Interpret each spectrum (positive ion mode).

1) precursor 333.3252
strong (>30%): 333.326 [precursor]
medium (5-30%): 235.216 [C15H27N2+ (loss of C7H14)] 249.232 [C16H29N2+ (loss of C6H12)]
weak (<5%): 135.091 [C8H11N2+]
-> Composition C22H41N2+; not identified further. It comes off at 20.0 min.

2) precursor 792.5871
strong (>30%): 184.073 792.589 [precursor]
medium (5-30%): 86.096 [C5H12N+] 124.999 [C2H6O4P+] 185.076
weak (<5%): 104.107
-> Lipid: PC O-38:6 (C46H82NO7P, [M+H]+). Sum composition; the individual chains are not resolved. It comes off at 20.1 min.

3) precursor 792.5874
strong (>30%): 184.073 792.588 [precursor]
medium (5-30%): 86.096 [C5H12N+] 124.999 [C2H6O4P+] 185.076
weak (<5%): 104.106
-> Level 3: PC O-38:6 | C46H82NO7P | [M+H]+. Only the total of carbons and double bonds is known. It comes off at 20.1 min.

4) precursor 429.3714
strong (>30%): 165.091 [C10H13O2+] 429.372 [precursor]
medium (5-30%): 149.096 [C10H13O+] 177.091 [C11H13O2+] 191.106 [C12H15O2+] 205.121 [C13H17O2+]
weak (<5%): 71.085 95.085
-> Composition C29H49O2+; not identified further. It comes off at 20.2 min.

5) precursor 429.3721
strong (>30%): 165.091 [C10H13O2+] 429.371 [precursor]
medium (5-30%): 149.095 [C10H13O+] 177.090 [C11H13O2+] 191.106 [C12H15O2+] 205.122 [C13H17O2+]
weak (<5%): 85.101 109.100 137.096 [C9H13O+] 151.074
-> Composition C29H49O2+; not identified further. It comes off at 20.2 min.

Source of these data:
Species: Orbicella faveolata
Instrument: impact II
Study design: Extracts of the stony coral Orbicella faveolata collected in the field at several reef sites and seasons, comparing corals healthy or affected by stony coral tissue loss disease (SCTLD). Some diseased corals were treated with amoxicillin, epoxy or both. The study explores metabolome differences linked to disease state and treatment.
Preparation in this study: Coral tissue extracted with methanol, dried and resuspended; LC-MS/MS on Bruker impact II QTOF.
This injection: setting: ECA; material: coral tissue extract; time: Summer; treatment: amoxicillin and epoxy
Title: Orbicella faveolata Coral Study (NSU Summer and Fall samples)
